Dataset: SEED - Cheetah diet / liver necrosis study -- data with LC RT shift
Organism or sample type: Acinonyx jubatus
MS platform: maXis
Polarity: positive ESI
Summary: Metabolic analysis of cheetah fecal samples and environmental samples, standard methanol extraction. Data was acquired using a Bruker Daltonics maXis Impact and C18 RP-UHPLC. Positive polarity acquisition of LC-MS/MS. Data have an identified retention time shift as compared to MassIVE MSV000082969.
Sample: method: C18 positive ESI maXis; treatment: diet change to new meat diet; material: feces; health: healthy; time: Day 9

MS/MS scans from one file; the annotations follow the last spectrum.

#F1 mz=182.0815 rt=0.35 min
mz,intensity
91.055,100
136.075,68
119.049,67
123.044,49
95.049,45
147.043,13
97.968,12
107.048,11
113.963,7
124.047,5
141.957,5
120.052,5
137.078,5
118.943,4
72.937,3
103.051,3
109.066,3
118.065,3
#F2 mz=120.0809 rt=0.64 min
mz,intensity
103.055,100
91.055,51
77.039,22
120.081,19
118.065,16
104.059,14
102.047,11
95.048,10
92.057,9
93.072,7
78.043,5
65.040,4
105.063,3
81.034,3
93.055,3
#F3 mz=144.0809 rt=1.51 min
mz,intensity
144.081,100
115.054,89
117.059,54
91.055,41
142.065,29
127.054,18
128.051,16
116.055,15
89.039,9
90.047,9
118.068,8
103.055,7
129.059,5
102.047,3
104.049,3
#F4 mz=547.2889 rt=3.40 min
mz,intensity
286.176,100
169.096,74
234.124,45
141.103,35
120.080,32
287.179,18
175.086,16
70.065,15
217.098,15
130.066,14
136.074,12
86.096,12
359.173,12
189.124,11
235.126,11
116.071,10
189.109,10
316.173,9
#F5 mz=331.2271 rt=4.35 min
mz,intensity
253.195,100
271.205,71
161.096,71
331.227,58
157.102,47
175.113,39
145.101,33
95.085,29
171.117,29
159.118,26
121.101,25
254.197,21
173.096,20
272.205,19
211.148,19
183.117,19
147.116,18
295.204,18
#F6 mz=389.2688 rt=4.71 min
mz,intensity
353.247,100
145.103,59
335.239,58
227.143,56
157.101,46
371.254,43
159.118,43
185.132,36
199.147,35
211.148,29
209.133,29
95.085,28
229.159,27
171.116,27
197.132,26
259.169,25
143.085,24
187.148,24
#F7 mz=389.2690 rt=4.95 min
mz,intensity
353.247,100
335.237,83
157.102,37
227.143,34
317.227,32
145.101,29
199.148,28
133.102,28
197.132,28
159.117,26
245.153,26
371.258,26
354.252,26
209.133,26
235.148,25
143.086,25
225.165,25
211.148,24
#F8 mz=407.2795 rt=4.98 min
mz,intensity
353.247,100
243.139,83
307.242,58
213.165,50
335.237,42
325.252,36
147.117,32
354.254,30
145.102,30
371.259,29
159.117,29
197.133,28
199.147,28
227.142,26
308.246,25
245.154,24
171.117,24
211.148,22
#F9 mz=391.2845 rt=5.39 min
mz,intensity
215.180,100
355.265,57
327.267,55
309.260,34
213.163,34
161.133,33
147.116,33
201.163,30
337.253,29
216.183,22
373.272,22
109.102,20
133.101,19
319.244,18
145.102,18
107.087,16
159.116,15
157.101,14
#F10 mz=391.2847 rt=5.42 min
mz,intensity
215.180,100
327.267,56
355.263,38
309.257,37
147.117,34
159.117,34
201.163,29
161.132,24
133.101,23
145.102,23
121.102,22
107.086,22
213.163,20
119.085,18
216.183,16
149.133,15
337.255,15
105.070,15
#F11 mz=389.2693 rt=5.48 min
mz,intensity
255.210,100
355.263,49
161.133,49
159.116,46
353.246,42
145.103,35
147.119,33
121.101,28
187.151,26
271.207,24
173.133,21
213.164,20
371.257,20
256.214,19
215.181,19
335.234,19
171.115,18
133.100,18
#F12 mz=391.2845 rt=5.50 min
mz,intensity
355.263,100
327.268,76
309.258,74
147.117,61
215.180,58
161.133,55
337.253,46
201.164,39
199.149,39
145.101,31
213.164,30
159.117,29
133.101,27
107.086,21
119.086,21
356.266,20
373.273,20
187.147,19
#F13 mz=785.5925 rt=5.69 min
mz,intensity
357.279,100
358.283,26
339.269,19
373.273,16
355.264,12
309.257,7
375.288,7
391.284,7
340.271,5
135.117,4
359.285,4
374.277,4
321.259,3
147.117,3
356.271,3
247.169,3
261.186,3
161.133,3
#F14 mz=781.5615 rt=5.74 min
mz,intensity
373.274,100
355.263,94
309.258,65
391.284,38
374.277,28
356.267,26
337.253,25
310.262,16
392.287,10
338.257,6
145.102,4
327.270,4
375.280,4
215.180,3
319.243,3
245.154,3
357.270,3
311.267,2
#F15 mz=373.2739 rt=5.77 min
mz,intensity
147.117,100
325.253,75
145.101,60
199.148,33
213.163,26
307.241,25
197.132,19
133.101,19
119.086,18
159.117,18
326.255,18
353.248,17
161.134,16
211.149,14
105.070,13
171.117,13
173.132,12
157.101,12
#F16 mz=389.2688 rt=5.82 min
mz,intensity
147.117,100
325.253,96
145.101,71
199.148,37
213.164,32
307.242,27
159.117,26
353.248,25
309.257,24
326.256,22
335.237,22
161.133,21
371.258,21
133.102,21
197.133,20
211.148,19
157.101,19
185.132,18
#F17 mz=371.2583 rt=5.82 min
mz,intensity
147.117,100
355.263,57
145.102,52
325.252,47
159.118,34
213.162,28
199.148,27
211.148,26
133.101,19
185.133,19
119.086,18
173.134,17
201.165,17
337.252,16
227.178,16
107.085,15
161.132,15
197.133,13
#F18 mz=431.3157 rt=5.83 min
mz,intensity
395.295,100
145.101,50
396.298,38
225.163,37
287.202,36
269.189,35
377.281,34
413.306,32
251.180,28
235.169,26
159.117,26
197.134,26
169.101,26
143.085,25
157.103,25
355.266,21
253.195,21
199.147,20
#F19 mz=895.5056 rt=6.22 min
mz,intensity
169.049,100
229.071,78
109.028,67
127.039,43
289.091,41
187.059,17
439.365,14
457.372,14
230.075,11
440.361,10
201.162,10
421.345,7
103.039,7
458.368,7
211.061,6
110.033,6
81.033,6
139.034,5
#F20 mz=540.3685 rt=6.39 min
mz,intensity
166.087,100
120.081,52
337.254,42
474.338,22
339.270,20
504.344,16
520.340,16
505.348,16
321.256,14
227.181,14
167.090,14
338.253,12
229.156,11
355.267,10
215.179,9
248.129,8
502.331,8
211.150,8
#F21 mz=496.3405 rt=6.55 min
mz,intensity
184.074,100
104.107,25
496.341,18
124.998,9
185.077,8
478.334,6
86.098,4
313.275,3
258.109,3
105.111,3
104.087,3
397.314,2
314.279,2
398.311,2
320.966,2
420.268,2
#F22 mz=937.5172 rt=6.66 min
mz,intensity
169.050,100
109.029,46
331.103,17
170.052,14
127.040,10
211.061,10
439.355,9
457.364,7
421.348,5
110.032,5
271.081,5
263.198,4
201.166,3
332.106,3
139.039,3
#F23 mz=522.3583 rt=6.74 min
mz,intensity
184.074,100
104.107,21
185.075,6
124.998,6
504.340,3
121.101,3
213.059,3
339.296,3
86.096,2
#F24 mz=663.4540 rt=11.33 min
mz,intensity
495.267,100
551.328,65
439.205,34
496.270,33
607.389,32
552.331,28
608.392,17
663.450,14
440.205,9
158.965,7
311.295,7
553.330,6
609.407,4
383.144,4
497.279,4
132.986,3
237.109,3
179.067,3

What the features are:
F1 (182.0815): [M+H]+ of Tyrosine (C9H11NO3); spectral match. NC(Cc1ccc(O)cc1)C(=O)O.
Annotated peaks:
  m/z 147.043 C9H7O2+ loss of H2O + NH3
  m/z 136.075 C8H10NO+ tyrosine immonium
  m/z 123.044 C7H7O2+ loss of C2H5NO
  m/z 119.049 C8H7O+ loss of CH5NO2
  m/z 107.048 C7H7O+ hydroxybenzyl
  m/z 95.049 C6H7O+ (*c1ccc(O)cc1)
  m/z 91.055 C7H7+ benzyl/tropylium
F2 (120.0809): Composition C8H10N+; not identified further.
Annotated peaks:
  m/z 120.081 C8H10N+ precursor
  m/z 103.055 C8H7+ loss of NH3
  m/z 102.047 C8H6+•
  m/z 91.055 C7H7+ loss of CH3N
  m/z 77.039 C6H5+ loss of C2H5N
F3 (144.0809): Composition C10H10N+; not identified further.
Annotated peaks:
  m/z 144.081 C10H10N+ precursor
  m/z 127.054 C10H7+ loss of NH3
  m/z 115.054 C9H7+ loss of CH3N
  m/z 103.055 C8H7+ loss of C2H3N
  m/z 91.055 C7H7+ loss of C3H3N
  m/z 89.039 C7H5+ loss of C3H5N
F4 (547.2889): Ion C26H39N6O7+, likely [M+H]+ of C26H38N6O7; structure open.
Annotated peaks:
  m/z 359.173 C20H25NO5+•
  m/z 286.176 C13H24N3O4+
  m/z 234.124 C12H16N3O2+
  m/z 217.098 C12H13N2O2+
  m/z 189.124 C8H17N2O3+
  m/z 175.086 C10H11N2O+
  m/z 169.096 C6H11N5O+•
  m/z 141.103 C7H13N2O+
  m/z 136.074 C6H8N4+•
  m/z 130.066 C9H8N+
  m/z 116.071 C5H10NO2+
  m/z 86.096 C5H12N+
  m/z 70.065 C4H8N+
Chance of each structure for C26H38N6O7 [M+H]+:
  23% CC(NC(=O)C1CCCN1C(=O)C(Cc1ccccc1)NC(=O)C(N)CC(N)=O)C(=O)NC(C(=O)O)C(C)C (in silico)
  77% other
F5 (331.2271): Composition C21H31O3+; not identified further.
Annotated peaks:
  m/z 331.227 C21H31O3+ precursor
  m/z 271.205 C19H27O+ loss of C2H4O2
  m/z 253.195 C19H25+ loss of C2H6O3
  m/z 211.148 C16H19+
  m/z 183.117 C14H15+
  m/z 175.113 C12H15O+
  m/z 173.096 C12H13O+
  m/z 171.117 C13H15+
  m/z 161.096 C11H13O+
  m/z 159.118 C12H15+
  m/z 157.102 C12H13+
  m/z 147.116 C11H15+
  m/z 145.101 C11H13+
  m/z 121.101 C9H13+
  m/z 95.085 C7H11+
F6 (389.2688): Composition C24H37O4+; not identified further.
Annotated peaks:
  m/z 353.247 C24H33O2+ loss of 2 H2O
  m/z 259.169 C17H23O2+
  m/z 229.159 C16H21O+
  m/z 227.143 C16H19O+
  m/z 211.148 C16H19+
  m/z 209.133 C16H17+
  m/z 187.148 C14H19+
  m/z 185.132 C14H17+
  m/z 171.116 C13H15+
  m/z 159.118 C12H15+
  m/z 157.101 C12H13+
  m/z 143.085 C11H11+
  m/z 95.085 C7H11+
Chance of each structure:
  15% 3-Dehydrocholic acid, CC(CCC(=O)O)C1CCC2C3C(O)CC4CC(=O)CCC4(C)C3CC(O)C12C as [M+H-H2O]+
  7% 3,12-Diketocholanic acid, CC(CCC(=O)O)C1CCC2C3CCC4CC(=O)CCC4(C)C3CC(=O)C12C as [M+H]+
  5% CC(CCC(=O)O)C1CCC2C3C(O)CC4(O)CC(O)CCC4(C)C3CC(O)C12C as [M+H-2H2O]+
  4% CC(CCC(=O)O)C1CCC2C3C(O)C(O)C4CC(O)CCC4(C)C3CC(O)C12C as [M+H-2H2O]+
  4% 1beta-Hydroxycholic acid, CC(CCC(=O)O)C1CCC2C3C(O)CC4CC(O)CC(O)C4(C)C3CC(O)C12C as [M+H-2H2O]+
  65% other
F7 (389.2690): Composition C24H37O4+; not identified further.
Annotated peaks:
  m/z 371.258 C24H35O3+ loss of H2O
  m/z 353.247 C24H33O2+ loss of 2 H2O
  m/z 335.237 C24H31O+ loss of 3 H2O
  m/z 317.227 C24H29+ loss of H8O4
  m/z 245.153 C16H21O2+
  m/z 227.143 C16H19O+
  m/z 225.165 C17H21+
  m/z 211.148 C16H19+
  m/z 209.133 C16H17+
  m/z 199.148 C15H19+
  m/z 197.132 C15H17+
  m/z 159.117 C12H15+
  m/z 157.102 C12H13+
  m/z 145.101 C11H13+
  m/z 143.086 C11H11+
  m/z 133.102 C10H13+
F8 (407.2795): [M+H]+ of C24H38O5. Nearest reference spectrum 3-alpha-7-beta-12-keto, C12C(O)CC3CC(O)CCC3(C)C1CC(=O)C1(C)C(C(C)CCC(=O)O)CCC21; the fit is partial, so an isomer is as likely.
Annotated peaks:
  m/z 371.259 C24H35O3+ loss of 2 H2O
  m/z 353.247 C24H33O2+ loss of 3 H2O
  m/z 335.237 C24H31O+ loss of H8O4
  m/z 307.242 C23H31+
  m/z 245.154 C16H21O2+
  m/z 213.165 C16H21+
  m/z 211.148 C16H19+
  m/z 199.147 C15H19+
  m/z 197.133 C15H17+
  m/z 171.117 C13H15+
  m/z 159.117 C12H15+
  m/z 147.117 C11H15+
  m/z 145.102 C11H13+
F9 (391.2845): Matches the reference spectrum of 12-Ketolithocholic acid. Formula C24H38O4, ion [M+H]+, structure CC(CCC(=O)O)C1CCC2C3CCC4CC(O)CCC4(C)C3CC(=O)C12C.
Annotated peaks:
  m/z 355.265 C24H35O2+ loss of 2 H2O
  m/z 337.253 C24H33O+ loss of 3 H2O
  m/z 215.180 C16H23+
  m/z 213.163 C16H21+
  m/z 201.163 C15H21+
  m/z 161.133 C12H17+
  m/z 159.116 C12H15+
  m/z 157.101 C12H13+
  m/z 147.116 C11H15+
  m/z 145.102 C11H13+
  m/z 133.101 C10H13+
  m/z 107.087 C8H11+
F10 (391.2847): 12-Ketolithocholic acid, C24H38O4, [M+H]+, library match (level 2). SMILES CC(CCC(=O)O)C1CCC2C3CCC4CC(O)CCC4(C)C3CC(=O)C12C.
Annotated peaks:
  m/z 355.263 C24H35O2+ loss of 2 H2O
  m/z 327.267 C23H35O+ loss of CH2O2 + H2O
  m/z 309.257 C23H33+ loss of CH6O4
  m/z 215.180 C16H23+
  m/z 213.163 C16H21+
  m/z 201.163 C15H21+
  m/z 161.132 C12H17+
  m/z 159.117 C12H15+
  m/z 149.133 C11H17+
  m/z 147.117 C11H15+
  m/z 145.102 C11H13+
  m/z 133.101 C10H13+
  m/z 121.102 C9H13+
  m/z 119.085 C9H11+
  m/z 107.086 C8H11+
  m/z 105.070 C8H9+
F11 (389.2693): Composition C24H37O4+; not identified further.
Annotated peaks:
  m/z 371.257 C24H35O3+ loss of H2O
  m/z 353.246 C24H33O2+ loss of 2 H2O
  m/z 255.210 C19H27+
  m/z 213.164 C16H21+
  m/z 173.133 C13H17+
  m/z 161.133 C12H17+
  m/z 159.116 C12H15+
  m/z 133.100 C10H13+
  m/z 121.101 C9H13+
F12 (391.2845): [M+H]+ of 12-Ketolithocholic acid (C24H38O4); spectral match. CC(CCC(=O)O)C1CCC2C3CCC4CC(O)CCC4(C)C3CC(=O)C12C.
Annotated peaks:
  m/z 373.273 C24H37O3+ loss of H2O
  m/z 355.263 C24H35O2+ loss of 2 H2O
  m/z 337.253 C24H33O+ loss of 3 H2O
  m/z 327.268 C23H35O+ loss of CH2O2 + H2O
  m/z 309.258 C23H33+ loss of CH6O4
  m/z 215.180 C16H23+
  m/z 213.164 C16H21+
  m/z 201.164 C15H21+
  m/z 199.149 C15H19+
  m/z 187.147 C14H19+
  m/z 161.133 C12H17+
  m/z 159.117 C12H15+
  m/z 147.117 C11H15+
  m/z 145.101 C11H13+
  m/z 133.101 C10H13+
  m/z 119.086 C9H11+
  m/z 107.086 C8H11+
F13 (785.5925): Composition C48H81O8+; not identified further.
Annotated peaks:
  m/z 391.284 C24H39O4+
  m/z 375.288 C24H39O3+
  m/z 373.273 C24H37O3+
  m/z 357.279 C24H37O2+
  m/z 355.264 C24H35O2+
  m/z 339.269 C24H35O+
  m/z 309.257 C23H33+
Chance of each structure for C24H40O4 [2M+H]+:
  30% Deoxycholic acid, CC(CCC(=O)O)C1CCC2C3CCC4CC(O)CCC4(C)C3CC(O)C12C
  13% ChenoDeoxyCholic acid, CC(CCC(=O)O)C1CCC2C3C(O)CC4CC(O)CCC4(C)C3CCC12C
  5% Hyodeoxycholic acid, CC(CCC(=O)O)C1CCC2C3CC(O)C4CC(O)CCC4(C)C3CCC12C
  4% CC(CCC(=O)O)C1CCC2C3CCC4CC(O)CCC4(C)C3C(O)CC12C
  3% 1beta,3alpha-Dihydroxy-5beta-cholan-24-oic Acid, CC(CCC(=O)O)C1CCC2C3CCC4CC(O)CC(O)C4(C)C3CCC12C
  45% other
F14 (781.5615): Composition C48H77O8+; not identified further. Class: Steroids and steroid derivatives.
Annotated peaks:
  m/z 391.284 C24H39O4+
  m/z 373.274 C24H37O3+
  m/z 355.263 C24H35O2+
  m/z 337.253 C24H33O+
  m/z 309.258 C23H33+
  m/z 145.102 C11H13+
F15 (373.2739): Composition C24H37O3+; not identified further.
Annotated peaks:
  m/z 325.253 C23H33O+ loss of CH4O2
  m/z 213.163 C16H21+
  m/z 199.148 C15H19+
  m/z 197.132 C15H17+
  m/z 173.132 C13H17+
  m/z 171.117 C13H15+
  m/z 159.117 C12H15+
  m/z 157.101 C12H13+
  m/z 147.117 C11H15+
  m/z 145.101 C11H13+
  m/z 133.101 C10H13+
  m/z 119.086 C9H11+
  m/z 105.070 C8H9+
F16 (389.2688): Composition C24H37O4+; not identified further.
Annotated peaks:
  m/z 371.258 C24H35O3+ loss of H2O
  m/z 353.248 C24H33O2+ loss of 2 H2O
  m/z 335.237 C24H31O+ loss of 3 H2O
  m/z 325.253 C23H33O+ loss of CH2O2 + H2O
  m/z 309.257 C23H33+ loss of CH4O4
  m/z 307.242 C23H31+ loss of CH6O4
  m/z 213.164 C16H21+
  m/z 211.148 C16H19+
  m/z 199.148 C15H19+
  m/z 197.133 C15H17+
  m/z 185.132 C14H17+
  m/z 161.133 C12H17+
  m/z 159.117 C12H15+
  m/z 157.101 C12H13+
  m/z 147.117 C11H15+
  m/z 145.101 C11H13+
  m/z 133.102 C10H13+
F17 (371.2583): Composition C24H35O3+; not identified further. Class: Steroids and steroid derivatives.
Annotated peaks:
  m/z 325.252 C23H33O+ loss of CH2O2
  m/z 211.148 C16H19+
  m/z 201.165 C15H21+
  m/z 199.148 C15H19+
  m/z 197.133 C15H17+
  m/z 185.133 C14H17+
  m/z 161.132 C12H17+
  m/z 159.118 C12H15+
  m/z 147.117 C11H15+
  m/z 145.102 C11H13+
  m/z 133.101 C10H13+
  m/z 119.086 C9H11+
  m/z 107.085 C8H11+
Chance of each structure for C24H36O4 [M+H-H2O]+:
  42% 3,12-Diketocholanic acid, CC(CCC(=O)O)C1CCC2C3CCC4CC(=O)CCC4(C)C3CC(=O)C12C
  58% other
F18 (431.3157): Composition C27H43O4+; not identified further.
Annotated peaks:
  m/z 413.306 C27H41O3+ loss of H2O
  m/z 395.295 C27H39O2+ loss of 2 H2O
  m/z 269.189 C19H25O+
  m/z 253.195 C19H25+
  m/z 235.169 C15H23O2+
  m/z 225.163 C17H21+
  m/z 169.101 C13H13+
  m/z 159.117 C12H15+
  m/z 145.101 C11H13+
  m/z 143.085 C11H11+
Chance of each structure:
  13% CC(CCCC(C)C1CCC2C3C(O)CC4CC(O)C(O)CC4(C)C3CC(O)C12C)C(=O)O as [M+H-2H2O]+
  5% CC1=C(CCC(C)CO)OC2CC3C4CCC5CC(O)CCC5(C)C4CC(=O)C3(C)C12 as [M+H]+
  82% other
F19 (895.5056): Composition C47H75O16+; not identified further.
Annotated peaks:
  m/z 289.091 C12H17O8+
  m/z 229.071 C10H13O6+
  m/z 211.061 C10H11O5+
  m/z 169.049 C8H9O4+
  m/z 127.039 C6H7O3+
  m/z 109.028 C6H5O2+
  m/z 103.039 C4H7O3+
  m/z 81.033 C5H5O+
F20 (540.3685): Phe-DCA, CC(CCC(=O)NC(Cc1ccccc1)C(=O)O)C1CCC2C3CCC4CC(O)CCC4(C)C3CC(O)C12C or a close isomer (C33H49NO5, [M+H]+). Class: Steroids and steroid derivatives.
Annotated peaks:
  m/z 474.338 C32H44NO2+ loss of CH6O3
  m/z 339.270 C24H35O+
  m/z 248.129 C14H18NO3+
  m/z 215.179 C16H23+
  m/z 166.087 C9H12NO2+
  m/z 120.081 C8H10N+
Chance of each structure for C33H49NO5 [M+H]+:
  35% Phe-DCA, CC(CCC(=O)NC(Cc1ccccc1)C(=O)O)C1CCC2C3CCC4CC(O)CCC4(C)C3CC(O)C12C
  9% Phenylalanine conjugated chenodeoxycholic acid, CC(CCC(=O)NC(Cc1ccccc1)C(=O)O)C1CCC2C3C(O)CC4CC(O)CCC4(C)C3CCC12C
  56% other
F21 (496.3405): LPC 16:0, C24H50NO7P, [M+H]+; lysophosphatidylcholine by its class-specific fragments.
Annotated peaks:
  m/z 496.341 C24H51NO7P+ precursor
  m/z 184.074 C5H15NO4P+
  m/z 104.107 C5H14NO+
F22 (937.5172): Composition C49H77O17+; not identified further.
Annotated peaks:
  m/z 421.348 C30H45O+
  m/z 331.103 C14H19O9+
  m/z 271.081 C12H15O7+
  m/z 211.061 C10H11O5+
  m/z 169.050 C8H9O4+
  m/z 109.029 C6H5O2+
F23 (522.3583): Composition C26H53NO7P+; not identified further.
Annotated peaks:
  m/z 184.074 C5H15NO4P+
  m/z 104.107 C5H14NO+
F24 (663.4540): Putatively Tris(2,4-di-tert-butylphenyl)phosphate (C42H63O4P, [M+H]+): CC(C)(C)c1ccc(OP(=O)(Oc2ccc(C(C)(C)C)cc2C(C)(C)C)Oc2ccc(C(C)(C)C)cc2C(C)(C)C)c(C(C)(C)C)c1.
Annotated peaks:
  m/z 663.450 C42H64O4P+ precursor
  m/z 551.328 C34H48O4P+
  m/z 495.267 C30H40O4P+
  m/z 439.205 C26H32O4P+
